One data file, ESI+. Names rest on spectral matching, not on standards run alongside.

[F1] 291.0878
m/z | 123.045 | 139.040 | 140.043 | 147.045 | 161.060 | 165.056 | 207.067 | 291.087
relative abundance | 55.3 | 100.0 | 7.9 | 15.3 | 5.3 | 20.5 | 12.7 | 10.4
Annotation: [M+H]+ of epicatechin (C15H14O6); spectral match. Oc1cc(O)c2c(c1)OC(c1ccc(O)c(O)c1)C(O)C2 Could also be 3`,4,4`,5,7-Pentahydroxyflavan (Oc1cc(O)c2c(c1)OC(c1ccc(O)c(O)c1)CC2O). Belongs to Phenylpropanoids and polyketides > Flavonoids. RT 162 s.
Annotated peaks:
123.045: C7H7O2+
139.040: C7H7O3+
147.045: C9H7O2+
161.060: C10H9O2+
165.056: C9H9O3+
207.067: C11H11O4+
291.087: C15H15O6+ precursor

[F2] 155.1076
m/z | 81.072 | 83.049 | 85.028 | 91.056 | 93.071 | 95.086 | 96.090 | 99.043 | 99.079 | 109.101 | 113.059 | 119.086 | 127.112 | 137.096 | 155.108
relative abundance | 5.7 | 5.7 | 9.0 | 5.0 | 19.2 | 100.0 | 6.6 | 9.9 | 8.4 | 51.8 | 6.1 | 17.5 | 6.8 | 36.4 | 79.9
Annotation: The ion is C9H15O2+. Confidence 1.00. RT 196 s.
Annotated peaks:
83.049: C5H7O+
93.071: C7H9+
95.086: C7H11+
109.101: C8H13+
119.086: C9H11+
127.112: C8H15O+
137.096: C9H13O+
155.108: C9H15O2+ precursor

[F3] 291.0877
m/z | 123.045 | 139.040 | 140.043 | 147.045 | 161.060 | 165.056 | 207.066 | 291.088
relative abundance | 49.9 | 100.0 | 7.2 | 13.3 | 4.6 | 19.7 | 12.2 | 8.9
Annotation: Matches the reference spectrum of epicatechin. Formula C15H14O6, ion [M+H]+, structure Oc1cc(O)c2c(c1)OC(c1ccc(O)c(O)c1)C(O)C2. The isomer 3`,4,4`,5,7-Pentahydroxyflavan (Oc1cc(O)c2c(c1)OC(c1ccc(O)c(O)c1)CC2O) fits about as well. Belongs to Flavonoids. RT 163 s.
Annotated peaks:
123.045: C7H7O2+
139.040: C7H7O3+
147.045: C9H7O2+
161.060: C10H9O2+
165.056: C9H9O3+
207.066: C11H11O4+
291.088: C15H15O6+ precursor

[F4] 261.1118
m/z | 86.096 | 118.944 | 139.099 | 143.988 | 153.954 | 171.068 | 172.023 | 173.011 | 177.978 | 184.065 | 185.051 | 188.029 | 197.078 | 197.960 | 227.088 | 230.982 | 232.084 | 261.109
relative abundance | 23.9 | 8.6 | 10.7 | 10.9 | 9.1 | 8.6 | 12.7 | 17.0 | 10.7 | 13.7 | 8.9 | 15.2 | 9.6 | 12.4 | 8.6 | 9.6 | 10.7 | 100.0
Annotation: Unknown. RT 52 s.

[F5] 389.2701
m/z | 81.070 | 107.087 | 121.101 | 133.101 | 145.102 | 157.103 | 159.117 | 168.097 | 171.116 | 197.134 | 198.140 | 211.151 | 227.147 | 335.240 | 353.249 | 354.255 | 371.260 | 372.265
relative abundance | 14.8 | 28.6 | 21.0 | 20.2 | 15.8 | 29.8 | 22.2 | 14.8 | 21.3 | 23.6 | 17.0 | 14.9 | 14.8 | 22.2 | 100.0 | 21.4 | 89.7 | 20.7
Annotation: The ion is C24H37O4+. Confidence 1.00. RT 194 s.
Annotated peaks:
81.070: C6H9+
107.087: C8H11+
121.101: C9H13+
133.101: C10H13+
145.102: C11H13+
157.103: C12H13+
159.117: C12H15+
197.134: C15H17+
198.140: C15H18+•
335.240: C24H31O+
353.249: C24H33O2+
354.255: C24H34O2+•
371.260: C24H35O3+

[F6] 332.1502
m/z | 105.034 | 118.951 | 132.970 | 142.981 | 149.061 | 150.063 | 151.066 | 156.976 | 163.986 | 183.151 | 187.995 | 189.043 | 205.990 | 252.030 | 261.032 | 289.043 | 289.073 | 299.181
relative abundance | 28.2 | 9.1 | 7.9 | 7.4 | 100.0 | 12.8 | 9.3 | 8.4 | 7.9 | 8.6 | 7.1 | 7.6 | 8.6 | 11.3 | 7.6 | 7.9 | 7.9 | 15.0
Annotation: The ion is C18H22NO5+. Confidence 0.91. RT 143 s.
Annotated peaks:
105.034: C7H5O+
149.061: C9H9O2+

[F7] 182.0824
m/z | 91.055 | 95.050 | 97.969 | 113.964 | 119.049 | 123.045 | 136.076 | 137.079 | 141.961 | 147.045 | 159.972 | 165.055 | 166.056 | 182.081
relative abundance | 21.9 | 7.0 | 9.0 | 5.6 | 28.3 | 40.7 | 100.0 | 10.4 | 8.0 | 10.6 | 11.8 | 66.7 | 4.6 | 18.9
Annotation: Neutral formula C9H11NO3 ([M+H]+); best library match Tyrosine, SMILES c1cc(O)ccc1CC(N)C(=O)O. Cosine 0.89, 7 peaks. RT 33 s.
Annotated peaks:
91.055: C7H7+
95.050: C6H7O+
119.049: C8H7O+
123.045: C7H7O2+
136.076: C8H10NO+
147.045: C9H7O2+
165.055: C9H9O3+
182.081: C9H12NO3+ precursor

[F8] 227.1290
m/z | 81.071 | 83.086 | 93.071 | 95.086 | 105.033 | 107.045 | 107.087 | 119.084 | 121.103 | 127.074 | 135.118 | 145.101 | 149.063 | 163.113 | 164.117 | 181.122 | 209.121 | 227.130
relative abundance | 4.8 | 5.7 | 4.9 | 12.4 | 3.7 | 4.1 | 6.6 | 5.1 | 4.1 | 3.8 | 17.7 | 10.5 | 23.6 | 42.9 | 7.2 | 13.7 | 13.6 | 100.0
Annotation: Ion C12H19O4+, likely [M+H]+ of C12H18O4; structure open. Confidence 0.91. RT 198 s.
Annotated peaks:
81.071: C6H9+
83.086: C6H11+
93.071: C7H9+
95.086: C7H11+
105.033: C7H5O+
107.087: C8H11+
135.118: C10H15+
145.101: C11H13+
163.113: C11H15O+
181.122: C11H17O2+
227.130: C12H19O4+ precursor

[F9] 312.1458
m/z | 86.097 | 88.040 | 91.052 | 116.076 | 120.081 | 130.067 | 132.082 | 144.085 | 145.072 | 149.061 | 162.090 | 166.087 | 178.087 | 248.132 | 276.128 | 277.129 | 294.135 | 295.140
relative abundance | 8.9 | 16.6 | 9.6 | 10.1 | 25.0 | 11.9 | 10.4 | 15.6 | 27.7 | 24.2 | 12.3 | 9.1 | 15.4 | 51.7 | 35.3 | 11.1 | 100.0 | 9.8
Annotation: Ion C15H22NO6+, likely [M+H]+ of C15H21NO6; structure open. Confidence 0.96. RT 160 s.
Candidates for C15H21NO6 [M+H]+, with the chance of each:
0.13 CC1OC(O)(CNC(Cc2ccccc2)C(=O)O)C(O)C1O (in silico)
0.87 not listed
Annotated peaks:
86.097: C5H12N+
88.040: C3H6NO2+
120.081: C8H10N+
130.067: C9H8N+
132.082: C9H10N+
149.061: C9H9O2+
166.087: C9H12NO2+
178.087: C10H12NO2+
294.135: C15H20NO5+

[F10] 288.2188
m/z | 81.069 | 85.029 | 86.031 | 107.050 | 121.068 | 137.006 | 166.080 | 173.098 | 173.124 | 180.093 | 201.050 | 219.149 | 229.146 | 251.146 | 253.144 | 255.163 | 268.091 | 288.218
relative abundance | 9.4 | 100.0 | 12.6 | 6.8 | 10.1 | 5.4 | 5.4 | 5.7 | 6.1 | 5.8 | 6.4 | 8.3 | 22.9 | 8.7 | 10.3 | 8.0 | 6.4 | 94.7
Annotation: The ion is C15H30NO4+. Likely class: Fatty Acyls. Confidence 0.99. RT 194 s.
Annotated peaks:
85.029: C4H5O2+
107.050: C7H7O+
229.146: C12H21O4+
288.218: C15H30NO4+ precursor

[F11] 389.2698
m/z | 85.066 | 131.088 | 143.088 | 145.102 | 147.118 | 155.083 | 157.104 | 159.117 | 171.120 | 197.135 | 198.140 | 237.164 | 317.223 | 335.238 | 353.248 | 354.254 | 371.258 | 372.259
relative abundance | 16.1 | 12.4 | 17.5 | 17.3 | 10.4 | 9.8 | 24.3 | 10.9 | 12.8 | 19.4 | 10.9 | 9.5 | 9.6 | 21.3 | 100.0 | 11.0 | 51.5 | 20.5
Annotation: The ion is C24H37O4+. Likely class: Steroids and steroid derivatives. Confidence 1.00. RT 195 s.
Candidates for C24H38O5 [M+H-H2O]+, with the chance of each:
0.11 3-Dehydrocholic acid, CC(CCC(=O)O)C1CCC2C3C(O)CC4CC(=O)CCC4(C)C3CC(O)C12C
0.89 not listed
Annotated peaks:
85.066: C5H9O+
145.102: C11H13+
147.118: C11H15+
159.117: C12H15+
197.135: C15H17+
198.140: C15H18+•
335.238: C24H31O+
353.248: C24H33O2+
371.258: C24H35O3+

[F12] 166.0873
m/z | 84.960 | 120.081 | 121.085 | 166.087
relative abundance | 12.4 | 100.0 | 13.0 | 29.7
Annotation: The ion is C9H12NO2+. Confidence 1.00. RT 57 s.
Candidates, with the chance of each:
0.26 Cinnamic acid, O=C(O)C=Cc1ccccc1 as [M+NH4]+
0.04 Phenylalanine, NC(Cc1ccccc1)C(=O)O as [M+H]+
0.70 not listed
Annotated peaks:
120.081: C8H10N+
166.087: C9H12NO2+ precursor

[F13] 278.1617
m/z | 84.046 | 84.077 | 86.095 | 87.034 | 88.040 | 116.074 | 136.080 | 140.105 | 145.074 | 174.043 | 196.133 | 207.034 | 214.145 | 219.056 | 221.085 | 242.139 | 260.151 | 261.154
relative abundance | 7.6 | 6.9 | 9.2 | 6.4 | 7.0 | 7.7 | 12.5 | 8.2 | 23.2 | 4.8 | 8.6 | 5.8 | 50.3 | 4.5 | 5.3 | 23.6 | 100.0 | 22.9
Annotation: Ion C12H24NO6+, likely [M+H]+ of C12H23NO6; structure open. Confidence 0.93. RT 153 s.
Annotated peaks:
84.046: C4H6NO+
88.040: C3H6NO2+
196.133: C11H18NO2+
214.145: C11H20NO3+
242.139: C12H20NO4+
260.151: C12H22NO5+

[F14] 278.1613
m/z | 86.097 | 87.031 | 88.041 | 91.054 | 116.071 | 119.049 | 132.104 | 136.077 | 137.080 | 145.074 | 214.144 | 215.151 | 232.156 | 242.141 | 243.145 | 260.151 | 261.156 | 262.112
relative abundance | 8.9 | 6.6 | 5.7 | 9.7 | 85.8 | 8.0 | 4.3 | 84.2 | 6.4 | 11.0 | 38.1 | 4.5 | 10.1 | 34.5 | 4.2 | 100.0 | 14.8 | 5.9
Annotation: Ion C12H24NO6+, likely [M+H]+ of C12H23NO6; structure open. Confidence 0.94. RT 154 s.
Annotated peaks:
86.097: C5H12N+
88.041: C3H6NO2+
91.054: C7H7+
116.071: C5H10NO2+
119.049: C8H7O+
136.077: C8H10NO+
214.144: C11H20NO3+
232.156: C11H22NO4+
242.141: C12H20NO4+
260.151: C12H22NO5+

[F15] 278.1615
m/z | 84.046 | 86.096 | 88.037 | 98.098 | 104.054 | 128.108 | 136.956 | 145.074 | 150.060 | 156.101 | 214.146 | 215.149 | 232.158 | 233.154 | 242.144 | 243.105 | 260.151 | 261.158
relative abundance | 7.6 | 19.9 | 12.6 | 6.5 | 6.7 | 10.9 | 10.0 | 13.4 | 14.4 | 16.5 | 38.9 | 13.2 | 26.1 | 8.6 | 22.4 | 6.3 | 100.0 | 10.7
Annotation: Ion C12H24NO6+, likely [M+H]+ of C12H23NO6; structure open. Confidence 0.91. RT 73 s.
Annotated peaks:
84.046: C4H6NO+
86.096: C5H12N+
98.098: C6H12N+
128.108: C7H14NO+
214.146: C11H20NO3+
260.151: C12H22NO5+

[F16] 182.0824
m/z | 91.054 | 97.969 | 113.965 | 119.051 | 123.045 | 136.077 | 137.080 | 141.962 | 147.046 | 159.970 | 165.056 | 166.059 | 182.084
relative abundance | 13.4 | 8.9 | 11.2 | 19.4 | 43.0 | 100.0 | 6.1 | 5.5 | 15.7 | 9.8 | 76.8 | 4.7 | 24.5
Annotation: Neutral formula C9H11NO3 ([M+H]+); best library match Tyrosine, SMILES NC(Cc1ccc(O)cc1)C(=O)O. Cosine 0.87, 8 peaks. RT 32 s.
Annotated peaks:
91.054: C7H7+
119.051: C8H7O+
123.045: C7H7O2+
136.077: C8H10NO+
165.056: C9H9O3+
182.084: C9H12NO3+ precursor

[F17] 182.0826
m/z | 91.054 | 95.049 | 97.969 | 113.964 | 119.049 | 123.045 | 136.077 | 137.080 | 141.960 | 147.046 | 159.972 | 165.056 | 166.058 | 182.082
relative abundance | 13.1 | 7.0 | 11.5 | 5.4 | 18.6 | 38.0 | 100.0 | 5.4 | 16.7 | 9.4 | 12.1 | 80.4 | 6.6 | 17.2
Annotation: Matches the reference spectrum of Tyrosine. Formula C9H11NO3, ion [M+H]+, structure c1(CC(N)C(=O)O)ccc(O)cc1. Class: Organic acids and derivatives > Carboxylic acids and derivatives. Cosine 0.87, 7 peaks. RT 33 s.
Annotated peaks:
91.054: C7H7+
95.049: C6H7O+
119.049: C8H7O+
123.045: C7H7O2+
136.077: C8H10NO+
147.046: C9H7O2+
165.056: C9H9O3+
182.082: C9H12NO3+ precursor

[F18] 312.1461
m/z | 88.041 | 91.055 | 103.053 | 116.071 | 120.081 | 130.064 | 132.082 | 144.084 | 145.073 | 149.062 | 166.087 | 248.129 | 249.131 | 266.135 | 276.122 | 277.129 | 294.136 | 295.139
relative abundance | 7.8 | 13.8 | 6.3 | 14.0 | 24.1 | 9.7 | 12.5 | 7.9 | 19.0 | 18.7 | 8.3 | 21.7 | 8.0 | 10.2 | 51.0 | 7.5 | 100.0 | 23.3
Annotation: Ion C15H22NO6+, likely [M+H]+ of C15H21NO6; structure open. Confidence 0.97. RT 159 s.
Candidates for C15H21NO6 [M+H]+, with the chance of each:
0.13 CC1OC(O)(CNC(Cc2ccccc2)C(=O)O)C(O)C1O (in silico)
0.87 not listed
Annotated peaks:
88.041: C3H6NO2+
91.055: C7H7+
116.071: C5H10NO2+
120.081: C8H10N+
132.082: C9H10N+
149.062: C9H9O2+
166.087: C9H12NO2+
248.129: C14H18NO3+
276.122: C15H18NO4+
294.136: C15H20NO5+

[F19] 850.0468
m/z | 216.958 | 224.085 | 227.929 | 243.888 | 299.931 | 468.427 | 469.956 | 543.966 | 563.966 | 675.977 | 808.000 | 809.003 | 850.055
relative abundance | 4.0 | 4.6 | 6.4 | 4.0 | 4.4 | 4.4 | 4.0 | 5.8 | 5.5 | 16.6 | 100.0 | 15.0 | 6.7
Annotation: Not annotated. RT 41 s.

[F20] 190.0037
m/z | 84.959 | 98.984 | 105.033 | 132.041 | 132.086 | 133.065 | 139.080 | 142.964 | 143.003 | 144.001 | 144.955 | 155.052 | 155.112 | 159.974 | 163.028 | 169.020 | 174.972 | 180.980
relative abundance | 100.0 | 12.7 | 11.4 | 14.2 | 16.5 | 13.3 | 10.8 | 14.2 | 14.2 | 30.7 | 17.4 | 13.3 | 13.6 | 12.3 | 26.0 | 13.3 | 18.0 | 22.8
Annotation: Unknown. RT 124 s.

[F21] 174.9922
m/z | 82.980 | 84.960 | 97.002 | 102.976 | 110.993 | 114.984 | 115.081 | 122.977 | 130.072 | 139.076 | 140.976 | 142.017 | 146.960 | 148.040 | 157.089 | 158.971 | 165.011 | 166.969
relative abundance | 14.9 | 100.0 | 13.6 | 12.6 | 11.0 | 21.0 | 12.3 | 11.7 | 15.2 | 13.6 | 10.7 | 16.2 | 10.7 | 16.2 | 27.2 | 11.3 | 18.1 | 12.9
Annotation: Not annotated. RT 86 s.

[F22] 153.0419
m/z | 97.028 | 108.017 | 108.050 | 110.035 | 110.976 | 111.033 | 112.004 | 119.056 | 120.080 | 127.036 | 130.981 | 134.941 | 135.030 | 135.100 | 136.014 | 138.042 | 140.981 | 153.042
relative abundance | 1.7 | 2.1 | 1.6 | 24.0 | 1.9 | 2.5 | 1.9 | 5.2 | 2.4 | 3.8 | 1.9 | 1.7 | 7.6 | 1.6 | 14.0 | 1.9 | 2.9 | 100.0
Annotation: Ion C5H5N4O2+, likely [M+H]+ of C5H4N4O2; structure open. Confidence 0.93. RT 34 s.
Candidates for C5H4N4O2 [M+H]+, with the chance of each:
0.39 Oxypurinol, O=c1nc2[nH][nH]cc-2c(=O)[nH]1
0.03 3-hydroxy-7H-purin-6-one, O=c1ncn(O)c2nc[nH]c12
0.58 not listed
Annotated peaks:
110.035: C4H4N3O+
135.030: C5H3N4O+
153.042: C5H5N4O2+ precursor

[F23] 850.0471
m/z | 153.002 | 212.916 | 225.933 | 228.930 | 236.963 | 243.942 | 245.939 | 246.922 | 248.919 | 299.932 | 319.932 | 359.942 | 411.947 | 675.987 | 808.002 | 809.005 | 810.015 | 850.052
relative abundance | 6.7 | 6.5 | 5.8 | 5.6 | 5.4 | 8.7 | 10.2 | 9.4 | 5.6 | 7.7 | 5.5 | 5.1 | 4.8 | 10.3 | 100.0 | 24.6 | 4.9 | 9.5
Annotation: No confident match or formula. RT 57 s.

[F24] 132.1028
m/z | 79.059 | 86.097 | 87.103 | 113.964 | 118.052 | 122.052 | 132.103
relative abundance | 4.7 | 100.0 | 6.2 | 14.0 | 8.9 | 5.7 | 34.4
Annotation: Ion C6H14NO2+, likely [M+H]+ of C6H13NO2; structure open. Confidence 0.98. RT 197 s.
Candidates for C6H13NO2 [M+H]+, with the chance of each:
0.29 Leucine, CC(C)CC(N)C(=O)O
0.06 Isoleucine, CCC(C)C(N)C(=O)O
0.65 not listed
Annotated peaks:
86.097: C5H12N+
132.103: C6H14NO2+ precursor

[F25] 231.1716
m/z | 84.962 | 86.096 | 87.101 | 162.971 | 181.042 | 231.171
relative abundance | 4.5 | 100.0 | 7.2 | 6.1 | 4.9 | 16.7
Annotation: Ion C11H23N2O3+, likely [M+H]+ of C11H22N2O3; structure open. Likely class: Carboxylic acids and derivatives. Confidence 0.98. RT 151 s.
Annotated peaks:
86.096: C5H12N+
231.171: C11H23N2O3+ precursor

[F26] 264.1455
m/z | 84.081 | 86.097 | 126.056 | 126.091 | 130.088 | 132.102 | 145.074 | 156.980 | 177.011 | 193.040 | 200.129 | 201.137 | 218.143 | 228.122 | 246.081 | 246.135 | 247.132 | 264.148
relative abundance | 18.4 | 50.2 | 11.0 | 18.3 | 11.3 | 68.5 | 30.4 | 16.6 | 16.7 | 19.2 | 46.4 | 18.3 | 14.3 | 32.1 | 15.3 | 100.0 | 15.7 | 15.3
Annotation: Best ion formula, uncertain: C11H22NO6+. Likely class: Carboxylic acids and derivatives. Confidence 0.85. RT 32 s.
Annotated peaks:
84.081: C5H10N+
86.097: C5H12N+
126.056: C6H8NO2+
126.091: C7H12NO+
132.102: C6H14NO2+
200.129: C10H18NO3+
228.122: C11H18NO4+
246.135: C11H20NO5+
264.148: C11H22NO6+ precursor

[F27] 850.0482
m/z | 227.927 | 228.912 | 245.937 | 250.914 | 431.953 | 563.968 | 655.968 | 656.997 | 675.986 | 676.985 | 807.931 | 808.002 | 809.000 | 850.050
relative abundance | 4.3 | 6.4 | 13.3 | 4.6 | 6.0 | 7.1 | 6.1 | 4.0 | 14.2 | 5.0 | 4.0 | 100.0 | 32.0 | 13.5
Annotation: No annotation. RT 87 s.

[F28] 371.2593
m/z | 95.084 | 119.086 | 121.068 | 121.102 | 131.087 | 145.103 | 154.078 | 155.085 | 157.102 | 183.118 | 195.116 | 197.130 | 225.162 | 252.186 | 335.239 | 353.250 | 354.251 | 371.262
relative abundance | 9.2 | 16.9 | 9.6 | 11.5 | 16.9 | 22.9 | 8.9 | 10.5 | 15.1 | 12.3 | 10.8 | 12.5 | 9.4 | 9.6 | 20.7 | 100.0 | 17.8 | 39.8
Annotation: The ion is C24H35O3+. Likely class: Steroids and steroid derivatives. Confidence 0.99. RT 194 s.
Annotated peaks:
119.086: C9H11+
121.102: C9H13+
131.087: C10H11+
145.103: C11H13+
155.085: C12H11+
157.102: C12H13+
183.118: C14H15+
335.239: C24H31O+
353.250: C24H33O2+
371.262: C24H35O3+ precursor

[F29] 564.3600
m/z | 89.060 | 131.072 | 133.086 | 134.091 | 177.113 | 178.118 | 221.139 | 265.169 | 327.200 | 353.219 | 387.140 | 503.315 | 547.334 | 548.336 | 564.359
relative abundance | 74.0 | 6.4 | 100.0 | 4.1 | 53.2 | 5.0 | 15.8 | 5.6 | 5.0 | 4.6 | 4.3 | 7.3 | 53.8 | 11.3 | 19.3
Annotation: Level 3: C24H50O13 | [M+NH4]+ | dodecaethylene glycol or isomer | OCCOCCOCCOCCOCCOCCOCCOCCOCCOCCOCCOCCO. RT 173 s.
Annotated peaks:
89.060: C4H9O2+
131.072: C6H11O3+
133.086: C6H13O3+
177.113: C8H17O4+
221.139: C10H21O5+
547.334: C24H51O13+
564.359: C24H54NO13+ precursor

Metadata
Organism: Homo sapiens
Instrument: maXis
Preparation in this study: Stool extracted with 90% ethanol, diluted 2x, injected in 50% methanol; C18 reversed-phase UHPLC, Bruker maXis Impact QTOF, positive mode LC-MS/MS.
Sample: clinical group: rotavirus vaccine responder; treatment: antibiotic use: <1 week; cesarean delivery: No; extract: 90% ethanol; material: stool
Dataset: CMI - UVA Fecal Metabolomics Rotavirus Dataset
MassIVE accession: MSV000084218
